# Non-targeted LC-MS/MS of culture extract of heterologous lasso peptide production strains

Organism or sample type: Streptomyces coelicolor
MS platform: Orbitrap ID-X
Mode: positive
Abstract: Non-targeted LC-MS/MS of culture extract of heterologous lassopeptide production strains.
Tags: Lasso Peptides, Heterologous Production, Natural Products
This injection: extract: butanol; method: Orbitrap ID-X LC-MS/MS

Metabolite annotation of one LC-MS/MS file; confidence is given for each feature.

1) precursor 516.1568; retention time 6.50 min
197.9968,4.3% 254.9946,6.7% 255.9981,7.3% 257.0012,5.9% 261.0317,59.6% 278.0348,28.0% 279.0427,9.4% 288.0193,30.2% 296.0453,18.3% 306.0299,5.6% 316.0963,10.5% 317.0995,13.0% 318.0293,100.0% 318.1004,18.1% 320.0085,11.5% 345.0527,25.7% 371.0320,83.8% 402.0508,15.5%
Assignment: Unassigned.

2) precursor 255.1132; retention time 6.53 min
55.0541,8.8%[C4H7+] 67.0541,6.6%[C5H7+] 69.0697,67.9%[C5H9+] 79.0541,5.9%[C6H7+] 81.0696,6.4%[C6H9+] 93.0698,3.9%[C7H9+] 95.0853,6.2%[C7H11+] 107.0494,3.9%[C7H7O+] 107.0855,5.7%[C8H11+] 121.1012,3.7% 168.9949,5.2% 187.0505,31.0%[C10H7N2O2+ loss of C5H8] 199.0056,4.3% 199.0509,4.6%[C11H7N2O2+ loss of C4H8] 211.0056,5.0% 237.1024,4.3%[C15H13N2O+ loss of H2O] 239.0822,3.7%[C14H11N2O2+ loss of CH4] 255.1136,100.0%[C15H15N2O2+ (precursor)]
Assignment: Best ion formula, uncertain: C15H15N2O2+.

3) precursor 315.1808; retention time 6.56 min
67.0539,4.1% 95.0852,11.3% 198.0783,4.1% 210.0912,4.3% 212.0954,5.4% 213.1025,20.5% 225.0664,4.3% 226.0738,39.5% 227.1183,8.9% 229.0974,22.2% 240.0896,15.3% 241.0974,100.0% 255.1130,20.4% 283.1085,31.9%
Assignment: Unknown.

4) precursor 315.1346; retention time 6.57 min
95.0855,4.6%[C7H11+] 198.0790,4.6% 210.0918,5.1%[C14H12NO+] 212.0938,6.4% 213.1025,16.1%[C13H13N2O+] 226.0739,35.3%[C13H10N2O2+•] 227.1182,10.8%[C14H15N2O+ loss of C3H4O3] 229.0975,23.3%[C13H13N2O2+ loss of C4H6O2] 240.0892,14.0%[C14H12N2O2+•] 241.0973,100.0%[C14H13N2O2+ loss of C3H6O2] 255.1129,19.8%[C15H15N2O2+ loss of C2H4O2] 283.1080,29.6%[C16H15N2O3+ loss of CH4O]
Assignment: C17H19N2O4+; most likely C17H18N2O4 as [M+H]+. No structure assigned.
Candidates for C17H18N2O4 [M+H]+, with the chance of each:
  DMCM, CCc1c(C(=O)OC)ncc2[nH]c3cc(OC)c(OC)cc3c12, p=0.30
  COC(=O)C=C1c2[nH]c3cc(OC)ccc3c2CCN1C(C)=O, p=0.24
  COC(=O)CCc1ncc(OC)c2c1[nH]c1c(OC)cccc12 (in silico), p=0.04
  not listed, p=0.42

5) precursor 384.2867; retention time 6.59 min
70.0650,100.0%[C4H8N+] 72.0807,12.3%[C4H10N+] 86.0963,10.7%[C5H12N+] 169.1335,14.0%[C9H17N2O+] 183.1490,6.4%[C10H19N2O+] 188.1643,17.3%[C10H22NO2+] 197.1283,6.2%[C10H17N2O2+] 285.2172,42.1%[C15H29N2O3+ loss of C5H9NO]
Assignment: C20H38N3O4+; most likely C20H37N3O4 as [M+H]+. No structure assigned.

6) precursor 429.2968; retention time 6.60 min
84.0804,89.1%[C5H10N+] 86.0960,8.8%[C5H12N+] 126.0909,100.0%[C7H12NO+] 129.1018,8.4%[C6H13N2O+] 352.2477,4.2%[C20H34NO4+ loss of C2H7NO2] 411.2853,5.7%[C22H39N2O5+ loss of H2O] 429.2961,22.0%[C22H41N2O6+ (precursor)]
Assignment: C22H41N2O6+; most likely C22H40N2O6 as [M+H]+. No structure assigned. Class: Carboxylic acids and derivatives.

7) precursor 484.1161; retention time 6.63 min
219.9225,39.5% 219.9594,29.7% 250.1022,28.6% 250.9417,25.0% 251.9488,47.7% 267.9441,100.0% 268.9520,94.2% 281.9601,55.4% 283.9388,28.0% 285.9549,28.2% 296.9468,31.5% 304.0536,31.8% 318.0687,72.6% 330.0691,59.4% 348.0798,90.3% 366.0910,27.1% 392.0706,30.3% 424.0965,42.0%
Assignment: No annotation.

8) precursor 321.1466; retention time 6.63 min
67.0542,48.4%[C5H7+] 69.0698,40.1%[C5H9+] 79.0542,62.7%[C6H7+] 81.0698,82.9%[C6H9+] 93.0698,100.0%[C7H9+] 95.0855,73.6%[C7H11+] 98.9841,25.0%[C2H4KO2+] 107.0855,89.8%[C8H11+] 109.1012,35.6%[C8H13+] 121.1012,77.4%[C9H13+] 123.0804,18.5%[C8H11O+] 123.1168,29.2%[C9H15+] 135.1168,35.2%[C10H15+] 153.0911,21.7%[C9H13O2+] 167.1068,18.2%[C10H15O2+] 177.1639,30.0%[C13H21+] 205.1589,53.5%[C14H21O+] 223.1696,43.4%[C14H23O2+ loss of C2H3KO2]
Assignment: Formula only (level 4): ion C16H26KO4+; adduct uncertain.

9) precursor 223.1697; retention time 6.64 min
55.0542,74.6%[C4H7+] 57.0698,24.0%[C4H9+] 67.0541,70.8%[C5H7+] 69.0698,39.8%[C5H9+] 79.0541,80.5%[C6H7+] 81.0698,94.6%[C6H9+] 91.0542,26.4%[C7H7+] 93.0699,100.0%[C7H9+] 95.0491,12.5%[C6H7O+] 95.0855,48.6%[C7H11+] 97.0648,15.0%[C6H9O+] 105.0699,13.9%[C8H9+] 107.0855,64.2%[C8H11+] 109.1012,19.0%[C8H13+] 111.0804,11.6%[C7H11O+] 121.1012,31.5%[C9H13+] 123.1169,28.2%[C9H15+] 135.1170,11.1%[C10H15+ loss of C4H8O2]
Assignment: Composition C14H23O2+; not identified further. Co-elutes with 8, which gives this ion as a fragment: possibly formed in the source.

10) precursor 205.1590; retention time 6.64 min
55.0542,100.0%[C4H7+] 67.0542,56.9%[C5H7+] 69.0698,43.7%[C5H9+] 79.0542,77.0%[C6H7+] 81.0698,69.1%[C6H9+] 91.0542,44.6%[C7H7+] 93.0699,91.8%[C7H9+] 95.0855,50.9%[C7H11+] 105.0700,33.4%[C8H9+] 107.0856,61.5%[C8H11+ loss of C6H10O] 117.0701,18.5%[C9H9+ loss of C5H12O] 119.0857,25.7%[C9H11+ loss of C5H10O] 121.1013,42.5%[C9H13+ loss of C5H8O] 131.0858,21.3%[C10H11+ loss of C4H10O] 135.0806,32.6%[C9H11O+ loss of C5H10] 145.1015,27.1%[C11H13+ loss of C3H8O] 149.0964,20.4%[C10H13O+ loss of C4H8] 205.1595,33.2%[C14H21O+ (precursor)]
Assignment: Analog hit: 4,4a-Dimethyl-6-prop-1-en-2-yl-1,3,4,5,6,7-hexahydronaphthalen-2-one | C=C(C)C1CC=C2CC(=O)CC(C)C2(C)C1 | [M+H]+ | delta -14.0157 | -CH2. (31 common, 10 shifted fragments) Likely C14H20O, observed as [M+H]+. Suggests one CH2 fewer (demethylated form or lower homolog). May be an in-source fragment of 8.

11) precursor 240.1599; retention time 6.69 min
55.0541,22.4%[C4H7+] 67.0544,10.8%[C5H7+] 69.0698,16.4%[C5H9+] 79.0540,11.2%[C6H7+] 81.0697,11.6%[C6H9+] 93.0700,16.7%[C7H9+] 95.0490,8.0%[C6H7O+] 95.0854,14.1%[C7H11+] 105.0698,10.5%[C8H9+] 107.0858,10.4%[C8H11+] 109.0281,9.7%[C6H5O2+] 109.0649,10.9%[C7H9O+] 139.0391,100.0%[C7H7O3+] 153.0546,20.1%[C8H9O3+ loss of C5H13N] 159.1173,8.4%[C12H15+ loss of CH7NO3] 177.1280,11.3%[C12H17O+ loss of CH5NO2] 205.1232,9.2%[C13H17O2+ loss of H2O + NH3] 222.1499,36.3%
Assignment: Composition C13H22NO3+; not identified further.

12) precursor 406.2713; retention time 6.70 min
86.0961,55.8%[C5H12N+] 120.0805,100.0%[C8H10N+] 146.1174,12.0%[C7H16NO2+] 233.1653,52.3%[C14H21N2O+] 259.2023,4.4%[C13H27N2O3+] 261.1601,5.3%[C15H21N2O2+]
Assignment: C22H36N3O4+; most likely C22H35N3O4 as [M+H]+. No structure assigned.

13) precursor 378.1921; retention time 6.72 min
67.0541,9.3%[C5H7+] 69.0698,19.9%[C5H9+] 72.0806,5.7%[C4H10N+] 79.0540,6.0%[C6H7+] 81.0699,11.3%[C6H9+] 91.0539,7.9%[C7H7+] 93.0696,13.5%[C7H9+] 95.0855,36.5%[C7H11+] 97.1008,7.3%[C7H13+] 107.0856,6.5%[C8H11+] 109.1013,6.2%[C8H13+] 120.0806,5.6%[C8H10N+] 121.1012,11.4%[C9H13+] 176.0707,12.2%[C10H10NO2+] 185.0710,8.1% 194.0815,26.1%[C10H12NO3+] 332.1847,7.6%[C19H26NO4+ loss of CH2O2] 378.1930,100.0%[C20H28NO6+ (precursor)]
Assignment: Best ion formula, uncertain: C20H28NO6+.
Candidates, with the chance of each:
  Triptolide, CC(C)C12OC1C1OC13C1(C)CCC4=C(COC4=O)C1CC1OC13C2O as [M+NH4]+, p=0.30
  CC(C)C1(O)C(N)C2OC23C2(C)CCC4=C(COC4=O)C2CC2OC23C1O as [M+H]+, p=0.04
  not listed, p=0.66

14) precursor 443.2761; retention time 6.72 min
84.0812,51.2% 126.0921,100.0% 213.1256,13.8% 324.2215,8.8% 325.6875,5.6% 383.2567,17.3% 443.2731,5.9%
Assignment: Unassigned.

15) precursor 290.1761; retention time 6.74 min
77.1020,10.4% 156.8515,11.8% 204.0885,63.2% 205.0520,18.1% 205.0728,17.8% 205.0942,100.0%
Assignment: No annotation.

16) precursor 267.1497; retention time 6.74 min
69.0698,11.5%[C5H9+] 249.1395,100.0%[C17H17N2+ loss of H2O] 267.1504,34.4%[C17H19N2O+ (precursor)]
Assignment: Composition C17H19N2O+; not identified further.

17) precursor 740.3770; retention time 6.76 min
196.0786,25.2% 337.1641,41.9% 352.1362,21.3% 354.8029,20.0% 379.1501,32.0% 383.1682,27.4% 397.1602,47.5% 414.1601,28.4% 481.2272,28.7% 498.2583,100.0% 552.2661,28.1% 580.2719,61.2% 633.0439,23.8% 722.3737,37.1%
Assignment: Not annotated.

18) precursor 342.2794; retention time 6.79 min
67.0542,4.8%[C5H7+] 69.0698,4.0%[C5H9+] 72.0806,15.0%[C4H10N+] 79.0541,6.0%[C6H7+] 81.0698,9.2%[C6H9+] 91.0541,100.0%[C7H7+] 93.0697,5.4%[C7H9+] 95.0851,4.8%[C7H11+] 107.0855,5.9%[C8H11+] 121.1009,8.4%[C9H13+] 157.0968,5.2% 197.1290,26.7% 209.1543,6.7% 225.1593,4.6% 250.2177,23.1% 342.2808,21.5%[C23H36NO+ (precursor)]
Assignment: Composition C23H36NO+; not identified further.

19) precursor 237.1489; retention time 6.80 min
55.0542,52.9%[C4H7+] 67.0541,29.3%[C5H7+] 79.0541,34.6%[C6H7+] 81.0698,82.0%[C6H9+] 83.0491,95.4%[C5H7O+] 91.0542,21.0%[C7H7+] 93.0698,78.8%[C7H9+] 95.0855,21.1%[C7H11+] 97.0648,18.1%[C6H9O+] 99.0440,24.7%[C5H7O2+] 105.0699,26.1%[C8H9+] 109.0648,17.1%[C7H9O+] 119.0856,18.6%[C9H11+] 121.1012,100.0%[C9H13+] 123.1169,35.5%[C9H15+] 139.1119,63.7%[C9H15O+ loss of C5H6O2] 153.0548,37.8%[C8H9O3+ loss of C6H12] 175.1123,42.8%[C12H15O+ loss of C2H6O2]
Assignment: Composition C14H21O3+; not identified further.

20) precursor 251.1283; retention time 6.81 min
55.0541,22.8%[C4H7+] 67.0540,23.7%[C5H7+] 79.0540,30.0%[C6H7+] 81.0696,83.5%[C6H9+] 83.0490,32.8%[C5H7O+] 85.0645,14.1%[C5H9O+] 93.0697,28.9%[C7H9+] 95.0490,25.0%[C6H7O+] 95.0853,45.4%[C7H11+] 105.0697,16.1%[C8H9+] 109.0646,29.9%[C7H9O+] 121.0647,13.8%[C8H9O+] 125.0232,20.5%[C6H5O3+] 135.0804,24.3%[C9H11O+] 153.0547,100.0%[C8H9O3+ loss of C6H10O] 153.0911,13.2%[C9H13O2+ loss of C5H6O2] 205.1227,19.5%[C13H17O2+ loss of CH2O2] 251.1287,23.7%[C14H19O4+ (precursor)]
Assignment: C14H19O4+; most likely C14H18O4 as [M+H]+. No structure assigned.

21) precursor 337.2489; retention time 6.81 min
80.0492,6.3%[C5H6N+] 84.0806,100.0%[C5H10N+] 86.0962,71.7%[C5H12N+] 94.0649,5.7%[C6H8N+] 130.0861,5.2%[C6H12NO2+] 134.0963,12.6%[C9H12N+] 136.1120,43.6%[C9H14N+] 180.1019,8.6%[C10H14NO2+] 180.1748,59.6%[C12H22N+] 182.1904,15.7%[C12H24N+] 192.1747,6.0%[C13H22N+] 246.2220,29.2%[C17H28N+ loss of C2H5NO3] 248.2377,64.8%[C17H30N+ loss of C2H3NO3] 265.2646,13.1%[C17H33N2+ loss of C2O3] 291.2439,34.7%[C18H31N2O+ loss of CH2O2] 292.2277,34.0%[C18H30NO2+ loss of CH3NO] 309.2546,23.4%[C18H33N2O2+ loss of CO] 337.2495,5.1%[C19H33N2O3+ (precursor)]
Assignment: Composition C19H33N2O3+; not identified further.

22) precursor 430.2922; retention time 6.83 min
69.0700,5.0%[C5H9+] 84.0444,5.0%[C4H6NO+] 86.0963,100.0%[C5H12N+] 102.0549,8.7%[C4H8NO2+] 116.0706,6.2%[C5H10NO2+] 129.0658,9.8%[C5H9N2O2+] 132.1022,4.8%[C6H14NO2+] 144.1019,15.7%[C7H14NO2+] 158.1177,42.3%[C8H16NO2+] 188.1649,72.4%[C10H22NO2+] 197.1288,25.3%[C10H17N2O2+] 215.1396,53.8%[C10H19N2O3+] 216.1237,5.3%[C10H18NO4+] 243.1351,9.1% 257.1866,6.6%[C13H25N2O3+]
Assignment: C21H40N3O6+; most likely C21H39N3O6 as [M+H]+. No structure assigned.

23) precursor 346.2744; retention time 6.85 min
70.0650,6.1%[C4H8N+] 91.0541,100.0%[C7H7+] 144.0445,5.7%[C9H6NO+] 254.2124,34.6%[C15H28NO2+ loss of C7H8] 346.2750,33.6%[C22H36NO2+ (precursor)]
Assignment: Composition C22H36NO2+; not identified further.

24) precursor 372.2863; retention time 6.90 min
86.0963,100.0%[C5H12N+] 157.1335,24.3%[C8H17N2O+] 185.1284,7.5%[C9H17N2O2+] 188.1644,43.8%[C10H22NO2+] 228.0867,7.1% 259.2016,8.8%[C13H27N2O3+]
Assignment: C19H38N3O4+; most likely C19H37N3O4 as [M+H]+. No structure assigned.

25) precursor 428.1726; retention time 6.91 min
86.0964,4.5%[C5H12N+] 116.0702,12.1%[C5H10NO2+] 171.0915,42.4%[C11H11N2+] 199.0865,100.0%[C12H11N2O+] 230.0926,28.9%[C12H12N3O2+]
Assignment: C24H22N5O3+; most likely C24H21N5O3 as [M+H]+. No structure assigned.

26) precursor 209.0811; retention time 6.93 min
55.0178,34.2%[C3H3O+] 55.0542,30.9%[C4H7+] 67.0541,24.2%[C5H7+] 79.0541,77.4%[C6H7+] 81.0697,18.5%[C6H9+] 91.0541,100.0%[C7H7+] 93.0698,59.2%[C7H9+] 103.0541,19.6%[C8H7+] 105.0698,36.1%[C8H9+] 107.0491,31.9%[C7H7O+] 107.0854,32.9%[C8H11+] 115.0542,35.1%[C9H7+ loss of C2H6O4] 117.0698,83.3%[C9H9+ loss of C2H4O4] 121.0648,23.3%[C8H9O+ loss of C3H4O3] 125.0233,30.9%[C6H5O3+ loss of C5H8O] 135.0805,28.7%[C9H11O+ loss of C2H2O3] 149.0598,41.8%[C9H9O2+ loss of C2H4O2] 163.0756,22.6%[C10H11O2+ loss of CH2O2]
Assignment: Composition C11H13O4+; not identified further.

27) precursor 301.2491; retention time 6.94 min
84.0811,12.2%[C5H10N+] 86.0968,100.0%[C5H12N+] 91.0548,4.5%[C7H7+] 188.1660,22.6%
Assignment: C16H33N2O3+; most likely C16H32N2O3 as [M+H]+. No structure assigned.
Candidates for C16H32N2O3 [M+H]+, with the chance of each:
  CCCCOC(=O)C(CC(C)C)NC(=O)C(N)CC(C)C (in silico), p=0.15
  not listed, p=0.85

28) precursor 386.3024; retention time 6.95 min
69.0697,5.6%[C5H9+] 72.0806,84.6%[C4H10N+] 86.0963,100.0%[C5H12N+] 174.1491,47.4%[C9H20NO2+] 184.9534,5.2% 185.1652,61.3%[C10H21N2O+] 213.1603,10.7%[C11H21N2O2+]
Assignment: C20H40N3O4+; most likely C20H39N3O4 as [M+H]+. No structure assigned.

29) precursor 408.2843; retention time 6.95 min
138.0217,5.0% 139.0249,3.9% 145.8496,3.9% 165.1388,6.9%[C10H17N2+] 180.0634,28.7%[C7H11NNaO3+] 181.0977,16.2%[C9H13N2O2+] 182.0997,6.7% 251.1251,6.7%[C12H20NaO4+] 253.1518,5.5%[C11H22N2NaO3+] 254.9139,4.2% 408.2849,100.0%[C20H39N3NaO4+ (precursor)]
Assignment: C20H39N3NaO4+; most likely C20H39N3O4 as [M+Na]+. No structure assigned. This ion alone may not settle the call.
